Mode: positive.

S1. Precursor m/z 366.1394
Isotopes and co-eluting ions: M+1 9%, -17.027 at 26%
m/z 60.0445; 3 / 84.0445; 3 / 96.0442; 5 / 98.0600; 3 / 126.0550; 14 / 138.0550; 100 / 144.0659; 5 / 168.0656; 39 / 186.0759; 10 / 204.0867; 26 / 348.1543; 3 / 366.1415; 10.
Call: Ion formula C14H24NO10+; adduct and structure open. Class: Organooxygen compounds. Confidence 1.00. tR 1.0 min. CE 32.
Fragment ions: m/z 366.1415 C14H24NO10+ (precursor) | m/z 204.0867 C8H14NO5+ | m/z 186.0759 C8H12NO4+ | m/z 168.0656 C8H10NO3+ | m/z 144.0659 C6H10NO3+ | m/z 138.0550 C7H8NO2+ | m/z 126.0550 C6H8NO2+ | m/z 96.0442 C5H6NO+

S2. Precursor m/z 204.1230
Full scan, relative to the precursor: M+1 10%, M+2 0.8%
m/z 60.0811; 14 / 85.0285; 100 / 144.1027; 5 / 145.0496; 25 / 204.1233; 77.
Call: Ion formula C9H18NO4+; adduct and structure open. Class: Carboxylic acids and derivatives. Confidence 1.00. tR 1.0 min. CE 32.
Fragment ions: m/z 204.1233 C9H18NO4+ (precursor) | m/z 145.0496 C6H9O4+ | m/z 144.1027 C7H14NO2+ | m/z 85.0285 C4H5O2+ | m/z 60.0811 C3H10N+

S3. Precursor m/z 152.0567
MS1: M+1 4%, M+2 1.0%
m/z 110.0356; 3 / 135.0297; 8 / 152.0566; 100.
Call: Ion formula C5H6N5O+; adduct and structure open. Class: Imidazopyrimidines. Confidence 1.00. tR 1.0 min. CE 32.
Fragment ions: m/z 152.0566 C5H6N5O+ (precursor) | m/z 135.0297 C5H3N4O+ | m/z 110.0356 C4H4N3O+

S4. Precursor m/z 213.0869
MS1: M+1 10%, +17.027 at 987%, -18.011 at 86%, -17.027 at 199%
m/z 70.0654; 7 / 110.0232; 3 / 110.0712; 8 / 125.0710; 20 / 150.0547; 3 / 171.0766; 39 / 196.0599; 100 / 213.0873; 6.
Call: Ion formula C9H13N2O4+; adduct and structure open. Confidence 0.99. tR 1.0 min. CE 32.
Fragment ions: m/z 213.0873 C9H13N2O4+ (precursor) | m/z 196.0599 C9H10NO4+ | m/z 171.0766 C7H11N2O3+ | m/z 125.0710 C6H9N2O+ | m/z 70.0654 C4H8N+

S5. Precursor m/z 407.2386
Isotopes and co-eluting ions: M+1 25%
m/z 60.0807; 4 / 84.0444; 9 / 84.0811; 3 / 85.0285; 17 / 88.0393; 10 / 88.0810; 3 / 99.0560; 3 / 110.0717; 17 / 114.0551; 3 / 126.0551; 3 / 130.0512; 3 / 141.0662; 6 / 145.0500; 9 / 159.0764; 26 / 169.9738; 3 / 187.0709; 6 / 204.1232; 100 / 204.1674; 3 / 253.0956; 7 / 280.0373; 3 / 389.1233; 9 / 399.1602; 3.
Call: Ion formula C18H35N2O8+; adduct and structure open. Confidence 0.97. tR 1.0 min. CE 32.
Fragment ions: m/z 204.1232 C9H18NO4+ | m/z 187.0709 C7H11N2O4+ | m/z 159.0764 C6H11N2O3+ | m/z 145.0500 C6H9O4+ | m/z 141.0662 C6H9N2O2+ | m/z 88.0393 C3H6NO2+ | m/z 85.0285 C4H5O2+ | m/z 84.0444 C4H6NO+

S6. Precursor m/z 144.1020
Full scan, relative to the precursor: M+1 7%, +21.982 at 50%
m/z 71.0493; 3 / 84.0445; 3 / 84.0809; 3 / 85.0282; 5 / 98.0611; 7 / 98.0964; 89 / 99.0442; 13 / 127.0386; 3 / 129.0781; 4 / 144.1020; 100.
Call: Ion formula C7H14NO2+; adduct and structure open. Confidence 0.99. tR 1.0 min. CE 32.
Fragment ions: m/z 144.1020 C7H14NO2+ (precursor) | m/z 99.0442 C5H7O2+ | m/z 98.0964 C6H12N+ | m/z 98.0611 C5H8NO+ | m/z 85.0282 C4H5O2+

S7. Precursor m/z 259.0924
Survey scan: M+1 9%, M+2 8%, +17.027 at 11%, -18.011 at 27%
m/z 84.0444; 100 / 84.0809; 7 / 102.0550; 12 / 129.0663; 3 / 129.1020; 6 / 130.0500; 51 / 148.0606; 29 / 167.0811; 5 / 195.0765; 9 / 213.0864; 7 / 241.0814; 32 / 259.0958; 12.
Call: Ion formula C10H15N2O6+; adduct and structure open. Class: Carboxylic acids and derivatives. Confidence 1.00. tR 1.0 min. CE 32.
Fragment ions: m/z 241.0814 C10H13N2O5+ | m/z 213.0864 C9H13N2O4+ | m/z 195.0765 C9H11N2O3+ | m/z 167.0811 C8H11N2O2+ | m/z 148.0606 C5H10NO4+ | m/z 130.0500 C5H8NO3+ | m/z 129.1020 C6H13N2O+ | m/z 102.0550 C4H8NO2+ | m/z 84.0809 C5H10N+ | m/z 84.0444 C4H6NO+

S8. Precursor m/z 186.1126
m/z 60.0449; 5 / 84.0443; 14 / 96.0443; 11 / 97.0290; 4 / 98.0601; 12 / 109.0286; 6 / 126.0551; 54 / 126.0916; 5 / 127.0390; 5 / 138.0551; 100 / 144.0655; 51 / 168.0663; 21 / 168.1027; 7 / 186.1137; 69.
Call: Ion formula C9H16NO3+; adduct and structure open. Confidence 0.99. tR 1.0 min. CE 32.
Fragment ions: m/z 186.1137 C9H16NO3+ (precursor) | m/z 168.1027 C9H14NO2+ | m/z 144.0655 C6H10NO3+ | m/z 138.0551 C7H8NO2+ | m/z 127.0390 C6H7O3+ | m/z 126.0916 C7H12NO+ | m/z 126.0551 C6H8NO2+ | m/z 109.0286 C6H5O2+ | m/z 98.0601 C5H8NO+ | m/z 97.0290 C5H5O2+ | m/z 96.0443 C5H6NO+ | m/z 84.0443 C4H6NO+ | m/z 60.0449 C2H6NO+

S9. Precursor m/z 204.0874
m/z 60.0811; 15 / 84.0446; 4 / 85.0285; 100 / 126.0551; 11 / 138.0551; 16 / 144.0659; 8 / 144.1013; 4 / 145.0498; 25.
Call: Ion formula C8H14NO5+; adduct and structure open. Confidence 0.99. tR 1.0 min. CE 32.
Fragment ions: m/z 145.0498 C6H9O4+ | m/z 144.0659 C6H10NO3+ | m/z 138.0551 C7H8NO2+ | m/z 126.0551 C6H8NO2+ | m/z 85.0285 C4H5O2+ | m/z 84.0446 C4H6NO+ | m/z 60.0811 C3H10N+
Candidates for C8H13NO5 [M+H]+, with the chance of each: CC1=NC2C(O1)OC(CO)C(O)C2O 5% | N2-Acetyl-aminoadipate, CC(=O)NC(CCCC(=O)O)C(=O)O 4% | CC(=O)NC1C2OCC(O2)C(O)C1O 4% | other 87%

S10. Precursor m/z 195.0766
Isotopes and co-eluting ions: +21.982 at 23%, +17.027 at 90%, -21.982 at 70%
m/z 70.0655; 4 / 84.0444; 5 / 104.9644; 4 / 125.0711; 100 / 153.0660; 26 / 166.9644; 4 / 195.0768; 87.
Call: Ion formula C9H11N2O3+; adduct and structure open. Possibly formed in the source. Confidence 1.00. tR 1.0 min. CE 32.
Fragment ions: m/z 195.0768 C9H11N2O3+ (precursor) | m/z 153.0660 C7H9N2O2+ | m/z 125.0711 C6H9N2O+ | m/z 84.0444 C4H6NO+

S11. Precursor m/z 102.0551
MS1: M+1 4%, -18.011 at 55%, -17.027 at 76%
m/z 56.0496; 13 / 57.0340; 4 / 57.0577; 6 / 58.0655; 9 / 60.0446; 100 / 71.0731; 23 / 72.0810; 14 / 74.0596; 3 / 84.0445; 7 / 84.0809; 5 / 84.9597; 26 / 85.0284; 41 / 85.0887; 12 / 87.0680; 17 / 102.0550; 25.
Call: Ion formula C4H8NO2+; adduct and structure open. Confidence 1.00. tR 1.0 min. CE 32.
Fragment ions: m/z 102.0550 C4H8NO2+ (precursor) | m/z 85.0284 C4H5O2+ | m/z 84.0445 C4H6NO+ | m/z 60.0446 C2H6NO+ | m/z 58.0655 C3H8N+ | m/z 57.0340 C3H5O+ | m/z 56.0496 C3H6N+

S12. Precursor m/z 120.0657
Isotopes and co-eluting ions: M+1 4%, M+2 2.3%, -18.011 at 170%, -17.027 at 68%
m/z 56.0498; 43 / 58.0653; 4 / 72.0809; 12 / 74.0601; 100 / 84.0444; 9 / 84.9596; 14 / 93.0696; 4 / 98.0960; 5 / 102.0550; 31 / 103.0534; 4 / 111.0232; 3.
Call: Ion formula C4H10NO3+; adduct and structure open. Class: Carboxylic acids and derivatives. Confidence 1.00. tR 1.0 min. CE 32.
Fragment ions: m/z 102.0550 C4H8NO2+ | m/z 84.0444 C4H6NO+ | m/z 74.0601 C3H8NO+ | m/z 56.0498 C3H6N+

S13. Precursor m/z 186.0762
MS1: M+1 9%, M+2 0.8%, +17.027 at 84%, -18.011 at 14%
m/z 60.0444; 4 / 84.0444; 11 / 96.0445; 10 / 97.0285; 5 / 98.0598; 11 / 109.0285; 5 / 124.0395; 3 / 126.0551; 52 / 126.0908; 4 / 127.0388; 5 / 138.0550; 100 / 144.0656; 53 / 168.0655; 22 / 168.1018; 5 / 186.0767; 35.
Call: Ion formula C8H12NO4+; adduct and structure open. Class: Organooxygen compounds. Confidence 1.00. tR 1.0 min. CE 32.
Fragment ions: m/z 186.0767 C8H12NO4+ (precursor) | m/z 168.0655 C8H10NO3+ | m/z 144.0656 C6H10NO3+ | m/z 138.0550 C7H8NO2+ | m/z 127.0388 C6H7O3+ | m/z 126.0551 C6H8NO2+ | m/z 109.0285 C6H5O2+ | m/z 98.0598 C5H8NO+ | m/z 97.0285 C5H5O2+ | m/z 96.0445 C5H6NO+ | m/z 84.0444 C4H6NO+

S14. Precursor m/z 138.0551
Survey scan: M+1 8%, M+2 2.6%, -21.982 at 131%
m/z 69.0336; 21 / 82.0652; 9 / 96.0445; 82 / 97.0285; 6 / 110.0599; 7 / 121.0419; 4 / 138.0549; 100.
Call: Ion formula C7H8NO2+; adduct and structure open. Possibly formed in the source. Confidence 1.00. tR 1.0 min. CE 32.
Fragment ions: m/z 138.0549 C7H8NO2+ (precursor) | m/z 110.0599 C6H8NO+ | m/z 97.0285 C5H5O2+ | m/z 96.0445 C5H6NO+ | m/z 82.0652 C5H8N+ | m/z 69.0336 C4H5O+

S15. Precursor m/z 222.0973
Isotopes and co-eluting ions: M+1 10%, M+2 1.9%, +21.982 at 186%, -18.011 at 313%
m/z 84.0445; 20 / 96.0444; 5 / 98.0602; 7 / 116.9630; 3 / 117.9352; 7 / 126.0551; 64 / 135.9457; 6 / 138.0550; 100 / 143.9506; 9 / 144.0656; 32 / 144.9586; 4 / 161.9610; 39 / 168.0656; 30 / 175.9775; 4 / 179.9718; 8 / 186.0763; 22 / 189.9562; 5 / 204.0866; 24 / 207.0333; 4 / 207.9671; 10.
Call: Likely formula C8H15NO6 ([M+H]+, ion C8H16NO6+). Confidence 1.00. tR 1.0 min. CE 32.
Fragment ions: m/z 204.0866 C8H14NO5+ | m/z 186.0763 C8H12NO4+ | m/z 168.0656 C8H10NO3+ | m/z 144.0656 C6H10NO3+ | m/z 138.0550 C7H8NO2+ | m/z 126.0551 C6H8NO2+ | m/z 98.0602 C5H8NO+ | m/z 96.0444 C5H6NO+ | m/z 84.0445 C4H6NO+
Candidates for C8H15NO6 [M+H]+, with the chance of each: N-acetylglucosamine, CC(=O)NC1C(O)OC(CO)C(O)C1O 10% | N-Acetyl-D-Mannosamine, CC(=O)NC(C=O)C(O)C(O)C(O)CO 9% | other 81%

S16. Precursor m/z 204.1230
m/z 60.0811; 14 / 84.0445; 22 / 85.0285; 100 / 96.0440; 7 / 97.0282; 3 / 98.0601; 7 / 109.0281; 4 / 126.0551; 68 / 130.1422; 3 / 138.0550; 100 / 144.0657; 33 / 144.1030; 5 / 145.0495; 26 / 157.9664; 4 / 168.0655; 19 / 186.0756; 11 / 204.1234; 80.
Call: Ion formula C9H18NO4+; adduct and structure open. Class: Fatty Acyls. Possibly formed in the source. Confidence 1.00. tR 1.1 min. CE 32.
Fragment ions: m/z 204.1234 C9H18NO4+ (precursor) | m/z 145.0495 C6H9O4+ | m/z 144.1030 C7H14NO2+ | m/z 144.0657 C6H10NO3+ | m/z 138.0550 C7H8NO2+ | m/z 126.0551 C6H8NO2+ | m/z 98.0601 C5H8NO+ | m/z 96.0440 C5H6NO+ | m/z 85.0285 C4H5O2+ | m/z 84.0445 C4H6NO+ | m/z 60.0811 C3H10N+

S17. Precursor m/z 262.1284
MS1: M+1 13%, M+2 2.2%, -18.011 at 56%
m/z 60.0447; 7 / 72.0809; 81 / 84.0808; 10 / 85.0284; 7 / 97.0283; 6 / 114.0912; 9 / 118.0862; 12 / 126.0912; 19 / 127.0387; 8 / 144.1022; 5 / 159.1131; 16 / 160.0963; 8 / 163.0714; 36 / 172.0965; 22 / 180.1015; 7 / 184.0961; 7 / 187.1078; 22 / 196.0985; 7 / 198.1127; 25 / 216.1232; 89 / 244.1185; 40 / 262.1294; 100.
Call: Ion formula C11H20NO6+; adduct and structure open. Confidence 1.00. tR 1.1 min. CE 32.
Fragment ions: m/z 262.1294 C11H20NO6+ (precursor) | m/z 244.1185 C11H18NO5+ | m/z 216.1232 C10H18NO4+ | m/z 198.1127 C10H16NO3+ | m/z 184.0961 C9H14NO3+ | m/z 180.1015 C10H14NO2+ | m/z 172.0965 C8H14NO3+ | m/z 160.0963 C7H14NO3+ | m/z 144.1022 C7H14NO2+ | m/z 127.0387 C6H7O3+ | m/z 126.0912 C7H12NO+ | m/z 118.0862 C5H12NO2+ | m/z 114.0912 C6H12NO+ | m/z 97.0283 C5H5O2+ | m/z 85.0284 C4H5O2+ | m/z 84.0808 C5H10N+ | m/z 72.0809 C4H10N+ | m/z 60.0447 C2H6NO+

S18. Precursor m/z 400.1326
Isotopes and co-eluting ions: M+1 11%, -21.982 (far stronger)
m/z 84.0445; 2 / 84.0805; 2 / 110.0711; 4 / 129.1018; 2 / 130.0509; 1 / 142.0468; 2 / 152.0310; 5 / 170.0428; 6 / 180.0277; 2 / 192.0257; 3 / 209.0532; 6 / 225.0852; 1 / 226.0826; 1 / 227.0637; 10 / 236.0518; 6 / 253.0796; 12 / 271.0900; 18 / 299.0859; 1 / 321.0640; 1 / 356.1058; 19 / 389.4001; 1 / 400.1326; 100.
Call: Likely formula C14H23N3O9 ([M+Na]+, ion C14H23N3NaO9+). Confidence 0.99. tR 1.1 min. CE 32.
Fragment ions: m/z 400.1326 C14H23N3NaO9+ (precursor) | m/z 356.1058 C12H19N3NaO8+ | m/z 299.0859 C10H16N2NaO7+ | m/z 271.0900 C9H16N2NaO6+ | m/z 253.0796 C9H14N2NaO5+ | m/z 236.0518 C6H10N3O7+ | m/z 227.0637 C7H12N2NaO5+ | m/z 226.0826 C9H12N3O4+ | m/z 225.0852 C8H14N2NaO4+ | m/z 209.0532 C7H10N2NaO4+ | m/z 192.0257 C4H6N3O6+ | m/z 180.0277 C6H7NNaO4+ | m/z 170.0428 C5H9NNaO4+ | m/z 130.0509 C5H8NO3+ | m/z 129.1018 C6H13N2O+ | m/z 110.0711 C5H8N3+ | m/z 84.0805 C5H10N+ | m/z 84.0445 C4H6NO+
Candidates for C14H23N3O9 [M+Na]+, with the chance of each: Thr-Glu-Glu, CC(O)C(N)C(=O)NC(CCC(=O)O)C(=O)NC(CCC(=O)O)C(=O)O 44% | other 56%

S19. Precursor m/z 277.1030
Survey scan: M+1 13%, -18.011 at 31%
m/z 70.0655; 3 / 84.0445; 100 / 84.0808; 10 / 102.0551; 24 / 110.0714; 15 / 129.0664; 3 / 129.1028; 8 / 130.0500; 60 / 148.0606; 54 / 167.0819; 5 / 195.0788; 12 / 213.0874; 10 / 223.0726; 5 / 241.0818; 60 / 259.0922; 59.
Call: Likely formula C10H16N2O7 ([M+H]+, ion C10H17N2O7+). Class: Carboxylic acids and derivatives. Confidence 0.92. tR 1.1 min. CE 32.
Fragment ions: m/z 259.0922 C10H15N2O6+ | m/z 241.0818 C10H13N2O5+ | m/z 213.0874 C9H13N2O4+ | m/z 167.0819 C8H11N2O2+ | m/z 148.0606 C5H10NO4+ | m/z 130.0500 C5H8NO3+ | m/z 129.1028 C6H13N2O+ | m/z 102.0551 C4H8NO2+ | m/z 84.0808 C5H10N+ | m/z 84.0445 C4H6NO+
Candidates for C10H16N2O7 [M+H]+, with the chance of each: Glu-glu, NC(CCC(=O)O)C(=O)NC(CCC(=O)O)C(=O)O 19% | .gamma.-Glutamyl-L-glutamic Acid, NC(CCC(=O)NC(CCC(=O)O)C(=O)O)C(=O)O 4% | other 77%

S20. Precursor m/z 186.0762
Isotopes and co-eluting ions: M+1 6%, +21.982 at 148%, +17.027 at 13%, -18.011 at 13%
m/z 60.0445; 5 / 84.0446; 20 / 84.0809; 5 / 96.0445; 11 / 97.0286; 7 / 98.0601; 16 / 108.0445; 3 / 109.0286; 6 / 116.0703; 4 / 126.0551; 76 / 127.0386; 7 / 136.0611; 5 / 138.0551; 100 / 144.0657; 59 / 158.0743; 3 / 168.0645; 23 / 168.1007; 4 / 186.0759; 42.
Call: Ion formula C8H12NO4+; adduct and structure open. Possibly formed in the source. Confidence 1.00. tR 1.1 min. CE 32.
Fragment ions: m/z 186.0759 C8H12NO4+ (precursor) | m/z 144.0657 C6H10NO3+ | m/z 138.0551 C7H8NO2+ | m/z 136.0611 C4H10NO4+ | m/z 127.0386 C6H7O3+ | m/z 126.0551 C6H8NO2+ | m/z 109.0286 C6H5O2+ | m/z 98.0601 C5H8NO+ | m/z 97.0286 C5H5O2+ | m/z 96.0445 C5H6NO+ | m/z 84.0809 C5H10N+ | m/z 84.0446 C4H6NO+ | m/z 60.0445 C2H6NO+

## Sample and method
Organism: Homo sapiens
Mass spectrometer: Thermo Q Exactive HF-X Orbitrap
Study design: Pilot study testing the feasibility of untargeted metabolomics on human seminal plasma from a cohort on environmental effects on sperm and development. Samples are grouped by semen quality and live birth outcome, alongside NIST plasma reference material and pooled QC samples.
Material: seminal plasma
Birth outcome: Not-live birth
Clinical group: normal semen quality
This injection: seminal quality: NSQ
Study: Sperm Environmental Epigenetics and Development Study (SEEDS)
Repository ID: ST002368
